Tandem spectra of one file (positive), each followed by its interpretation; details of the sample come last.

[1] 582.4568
{87.0436, 4} <C4H7O2+>
{89.0591, 7} <C4H9O2+>
{133.0859, 4}
{281.2954, 21}
{282.2430, 3}
{282.2791, 99} <C18H36NO+>
{283.2632, 100} <C18H35O2+>
{298.3112, 4}
{299.3058, 24}
{311.2957, 5}
Call: The ion is C30H64NO9+. Retention 15.7 min.

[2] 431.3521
{71.0852, 10} <C5H11+>
{81.0695, 8} <C6H9+>
{95.0851, 9} <C7H11+>
{151.0750, 32} <C9H11O2+>
{165.0544, 14} <C9H9O3+>
{165.0908, 14} <C10H13O2+>
{167.0699, 100} <C9H11O3+>
{189.0907, 12} <C12H13O2+>
{193.0856, 15} <C11H13O3+>
{207.1014, 15} <C12H15O3+>
Call: The ion is C28H47O3+. Class: Prenol lipids. Retention 18.2 min.

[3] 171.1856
{55.0540, 17} <C4H7+ (C6H16N2 lost)>
{72.0441, 3}
{72.0804, 25} <C4H10N+ (C6H13N lost)>
{100.1117, 100} <C6H14N+ (C4H9N lost)>
{128.1431, 5} <C8H18N+ (C2H5N lost)>
Call: The ion is C10H23N2+. Retention 18.2 min.

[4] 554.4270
{87.0436, 42} <C4H7O2+>
{89.0593, 92} <C4H9O2+>
{103.0386, 100} <C4H7O3+>
{103.0746, 8} <C5H11O2+>
{131.0700, 14} <C6H11O3+>
{133.0856, 59} <C6H13O3+>
{147.0648, 5} <C6H11O4+>
{175.0958, 9} <C8H15O4+>
{177.1127, 5}
{209.1374, 3}
Call: Ion C28H60NO9+, likely [M+NH4]+ of C28H56O9; structure open. Retention 14.9 min.
Possible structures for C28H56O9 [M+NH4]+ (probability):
- 0.13 CCCCCCCCCCOCCOCCOCCOCCOCCOCCOCC(=O)OC(C)(C)C
- 0.06 CCCCCCCCCCCCCCOCCOCCOCCOCCOCCOCCOCC(=O)O
- 0.05 CCCCCCCCCCCCCCOC(=O)COCCOCCOCCOCCOCCOCCO (in silico)
- 0.04 CCCCCCCCCCCCOCCOCCOCCOCCOCCOCCOCC(=O)OCC (in silico)
- 0.72 something else

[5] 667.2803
{479.2066, 48}
{515.2064, 32}
{517.2225, 98}
{563.2640, 100}
{580.2667, 66} <C36H38NO6+ (CHN3O2 lost)>
{589.2433, 88} <C35H33N4O5+ (C2H6O3 lost)>
{590.2507, 26}
{607.2527, 22} <C35H35N4O6+ (C2H4O2 lost)>
{621.2690, 63} <C36H37N4O6+ (CH2O2 lost)>
{649.2632, 41} <C37H37N4O7+ (H2O lost)>
Call: Ion C37H39N4O8+, likely [M+H]+ of C37H38N4O8; structure open. Class: Tetrapyrroles and derivatives. Retention 14.8 min.
Possible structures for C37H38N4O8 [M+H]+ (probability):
- 0.17 C=CC1=C(C)C2=NC1=CC1=NC(=C(CC)C1=CO)C=C1N=C3C(=C1C)C(=O)OC(O)(C(=O)OC)C3=C1NC(=C2)C(C)C1CCC(=O)OCC
- 0.83 something else

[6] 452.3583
{71.0852, 6} <C5H11+>
{73.0280, 17} <C3H5O2+>
{87.0436, 9} <C4H7O2+>
{89.0593, 100} <C4H9O2+>
{103.0386, 15} <C4H7O3+>
{131.0701, 6} <C6H11O3+>
{133.0856, 41} <C6H13O3+>
{177.1107, 4} <C8H17O4+>
{195.1221, 6} <C8H19O5+>
{239.1487, 6} <C10H23O6+>
Call: Ion C23H50NO7+, likely [M+NH4]+ of C23H46O7; structure open. Retention 14.8 min.
Possible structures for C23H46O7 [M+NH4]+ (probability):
- 0.11 C=CCCCCCCCCCOCCOCCOCCOCCOCCOCCO
- 0.05 CCCCCCCCCCCCC(=O)OCCOCCOCCOCCOCCO (in silico)
- 0.84 something else

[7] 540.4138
{71.0852, 4}
{73.0280, 18} <C3H5O2+>
{85.1006, 3}
{87.0437, 17} <C4H7O2+>
{89.0593, 100} <C4H9O2+>
{103.0386, 28} <C4H7O3+>
{133.0856, 48} <C6H13O3+>
{177.1121, 6} <C8H17O4+>
{197.1901, 4} <C13H25O+>
Call: Ion C27H58NO9+, likely [M+NH4]+ of C27H54O9; structure open. Class: Carboxylic acids and derivatives. Retention 14.6 min.
Possible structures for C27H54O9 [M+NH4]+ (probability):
- 0.27 CCCCCCCCCCCCCOCCOCCOCCOCCOCCOCCOCC(=O)O
- 0.03 CCCCCCCCCCCCCOC(=O)COCCOCCOCCOCCOCCOCCO (in silico)
- 0.70 something else

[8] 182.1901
{55.0540, 100} <C4H7+ (C8H17N lost)>
{57.9346, 8}
{83.0851, 66} <C6H11+ (C6H13N lost)>
{84.9459, 6}
{98.9610, 28}
{100.1116, 30} <C6H14N+ (C6H10 lost)>
{116.9716, 24}
{139.9878, 6}
{182.1908, 10} <C12H24N+ precursor>
Call: The ion is C12H24N+. Retention 18.2 min.

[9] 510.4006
{87.0437, 48} <C4H7O2+>
{89.0594, 100} <C4H9O2+>
{103.0386, 94} <C4H7O3+>
{103.0751, 10} <C5H11O2+>
{131.0700, 23} <C6H11O3+>
{133.0857, 47} <C6H13O3+>
{147.0650, 7} <C6H11O4+>
{175.0964, 11} <C8H15O4+>
{177.1118, 12} <C8H17O4+>
{251.1508, 5}
Call: Ion C26H56NO8+, likely [M+NH4]+ of C26H52O8; structure open. Retention 14.9 min.
Possible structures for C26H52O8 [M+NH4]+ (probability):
- 0.13 CCCCCCCCCCCCCCOCCOCCOCCOCCOCCOCC(=O)O
- 0.87 something else

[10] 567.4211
{81.0695, 50} <C6H9+>
{93.0695, 59} <C7H9+>
{105.0694, 83} <C8H9+>
{107.0851, 53} <C8H11+>
{119.0852, 100} <C9H11+>
{121.1008, 72} <C9H13+>
{133.1007, 74} <C10H13+>
{145.1008, 88} <C11H13+>
{147.1165, 63} <C11H15+>
{157.1007, 52} <C12H13+>
Call: The ion is C40H55O2+. Class: Prenol lipids. Retention 16.8 min.

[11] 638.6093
{283.2631, 100} <C18H35O2+>
{309.3260, 3}
{310.3103, 12} <C20H40NO+>
{311.2942, 99} <C20H39O2+>
{327.3360, 4}
Call: The ion is C40H80NO4+. Retention 15.7 min.

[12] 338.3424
{67.0539, 30} <C5H7+>
{69.0695, 100} <C5H9+>
{71.0852, 35} <C5H11+>
{81.0695, 54} <C6H9+>
{83.0851, 86} <C6H11+>
{95.0851, 49} <C7H11+>
{97.1008, 53} <C7H13+>
{107.0850, 31} <C8H11+>
{121.1008, 35} <C9H13+>
{135.1163, 32} <C10H15+>
Call: [M+H]+ of FA 22:1 amide, C22H43NO; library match, given at the level the spectrum supports. Double-bond position and branching are not determined. (fatty acid amide). Retention 15.5 min.

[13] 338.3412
{67.0540, 33} <C5H7+>
{69.0696, 100} <C5H9+>
{71.0852, 28} <C5H11+>
{81.0696, 59} <C6H9+>
{83.0853, 79} <C6H11+>
{93.0696, 28} <C7H9+>
{95.0853, 50} <C7H11+>
{97.1009, 61} <C7H13+>
{100.0753, 26} <C5H10NO+>
{121.1010, 30} <C9H13+>
Call: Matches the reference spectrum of FA 22:1 amide: C22H43NO, ion [M+H]+. The chain is known only by its carbons and double bonds. Compound class: fatty acid amide. Retention 16.8 min.

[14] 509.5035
{226.2160, 4} <C14H28NO+>
{253.2637, 18} <C16H33N2+>
{254.2476, 95} <C16H32NO+>
{271.2740, 7} <C16H35N2O+>
{281.2953, 15} <C18H37N2+>
{282.2792, 100} <C18H36NO+>
{299.3063, 7}
{310.3102, 4} <C20H40NO+ (C12H25NO lost)>
Call: Ion C32H65N2O2+, likely [M+H]+ of C32H64N2O2; structure open. Class: Fatty Acyls. Retention 17.0 min.
Possible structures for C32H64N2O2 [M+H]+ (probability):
- 0.50 N-[2-(tetradecanoylamino)ethyl]hexadecanamide, CCCCCCCCCCCCCCCC(=O)NCCNC(=O)CCCCCCCCCCCCC
- 0.50 something else

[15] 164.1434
{121.0882, 21} <C8H11N+•>
{135.1039, 100} <C9H13N+•>
{149.1195, 7}
{164.1432, 84} <C11H18N+ precursor>
Call: Ion C11H18N+, likely [M+H]+ of C11H17N; structure open. Retention 18.2 min.
Possible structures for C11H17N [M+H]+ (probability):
- 0.24 2,4,6-trimethyl-3-propylpyridine, CCCc1c(C)cc(C)nc1C
- 0.13 2,6-dipropylpyridine, CCCc1cccc(CCC)n1
- 0.05 3,4,6-trimethyl-2-propylpyridine, CCCc1nc(C)cc(C)c1C
- 0.58 something else

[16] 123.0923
{53.0384, 2} <C4H5+ (C3H6N2 lost)>
{55.0540, 4} <C4H7+ (C3H4N2 lost)>
{67.0413, 5}
{79.0539, 4}
{80.0490, 2} <C5H6N+ (C2H5N lost)>
{80.0572, 7}
{82.0648, 28} <C5H8N+ (C2H3N lost)>
{108.0678, 3} <C6H8N2+•>
{108.0760, 3}
{123.0912, 100} <C7H11N2+ precursor>
Call: Level 3: C7H10N2 | [M+H]+ | 2,3,5-Trimethylpyrazine or isomer | Cc1cnc(C)c(C)n1. Class: Organoheterocyclic compounds > Diazines. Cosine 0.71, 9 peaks. Retention 15.4 min.

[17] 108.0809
{65.0383, 11} <C5H5+ (C2H5N lost)>
{67.0539, 18} <C5H7+ (C2H3N lost)>
{68.9426, 1}
{79.0542, 1} <C6H7+ (CH3N lost)>
{80.0492, 2} <C5H6N+ (C2H4 lost)>
{85.0068, 1}
{92.0491, 3} <C6H6N+ (CH4 lost)>
{93.0569, 5} <C6H7N+•>
{108.0804, 100} <C7H10N+ precursor>
Call: Neutral formula C7H9N ([M+H]+); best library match 2,6-Dimethylpyridine, SMILES Cc1cccc(C)n1. The isomer 3,5-Dimethylpyridine (Cc1cncc(C)c1) fits about as well. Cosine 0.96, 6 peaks. Retention 15.1 min.

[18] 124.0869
{53.0383, 7} <C4H5+ (C2H5N3 lost)>
{63.0438, 3}
{66.0334, 7} <C4H4N+ (C2H6N2 lost)>
{80.0492, 6} <C5H6N+ (CH4N2 lost)>
{83.0600, 74} <C4H7N2+ (C2H3N lost)>
{107.0600, 6} <C6H7N2+ (NH3 lost)>
{124.0865, 100} <C6H10N3+ precursor>
Call: The ion is C6H10N3+. Class: Diazines. Retention 18.5 min.

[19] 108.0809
{51.9398, 1}
{65.0383, 11} <C5H5+ (C2H5N lost)>
{67.0539, 20} <C5H7+ (C2H3N lost)>
{68.9425, 2}
{80.0494, 2} <C5H6N+ (C2H4 lost)>
{85.0065, 4}
{92.0491, 4} <C6H6N+ (CH4 lost)>
{93.0569, 6} <C6H7N+•>
{104.9633, 1}
{108.0803, 100} <C7H10N+ precursor>
Call: 2,6-Dimethylpyridine, C7H9N, [M+H]+, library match (level 2). SMILES Cc1cccc(C)n1. Compound class: Pyridines and derivatives. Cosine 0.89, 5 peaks. Retention 14.6 min.

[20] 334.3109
{67.0539, 18} <C5H7+>
{69.0695, 16} <C5H9+>
{70.0648, 22} <C4H8N+>
{72.0804, 68} <C4H10N+>
{79.0539, 16} <C6H7+>
{81.0331, 37} <C5H5O+>
{81.0695, 28} <C6H9+>
{95.0851, 17} <C7H11+>
{98.0597, 94} <C5H8NO+>
{334.3100, 100} <C22H40NO+ precursor>
Call: The ion is C22H40NO+. Retention 16.5 min.

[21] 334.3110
{67.0539, 96} <C5H7+>
{69.0696, 46} <C5H9+>
{79.0539, 25} <C6H7+>
{81.0332, 26} <C5H5O+>
{81.0696, 100} <C6H9+>
{83.0852, 22} <C6H11+>
{93.0695, 25} <C7H9+>
{95.0852, 89} <C7H11+>
{109.1008, 46} <C8H13+>
{334.3104, 36} <C22H40NO+ precursor>
Call: The ion is C22H40NO+. Class: Fatty Acyls. Retention 15.5 min.

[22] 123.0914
{55.0540, 4} <C4H7+ (C3H4N2 lost)>
{67.0414, 5}
{67.0540, 2}
{79.0539, 4}
{80.0492, 2} <C5H6N+ (C2H5N lost)>
{80.0573, 7}
{82.0648, 27} <C5H8N+ (C2H3N lost)>
{108.0681, 2}
{108.0764, 2}
{123.0914, 100} <C7H11N2+ precursor>
Call: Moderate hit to 2,3,5-Trimethylpyrazine, Cc1cnc(C)c(C)n1; C7H10N2 as [M+H]+. The formula is firmer than the structure. Compound class: Organoheterocyclic compounds > Diazines. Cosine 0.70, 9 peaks. Retention 16.3 min.

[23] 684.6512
{81.0696, 5} <C6H9+>
{86.0598, 7} <C4H8NO+>
{95.0853, 6} <C7H11+>
{252.2684, 15} <C17H34N+>
{264.2682, 52} <C18H34N+>
{265.2524, 18} <C18H33O+>
{270.2790, 8} <C17H36NO+>
{282.2791, 100} <C18H36NO+>
{300.2896, 34} <C18H38NO2+>
{648.6258, 8} <C42H82NO3+ (2 H2O lost)>
Call: The ion is C42H86NO5+. Retention 17.7 min.

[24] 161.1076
{78.9301, 12}
{96.9407, 10}
{119.9572, 4}
{146.0835, 100} <C9H10N2+•>
{161.1069, 53} <C10H13N2+ precursor>
Call: The ion is C10H13N2+. Retention 15.5 min.

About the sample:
Species: Piper nigrum
Method: Orbitrap ID-X, LC-MS/MS
Title: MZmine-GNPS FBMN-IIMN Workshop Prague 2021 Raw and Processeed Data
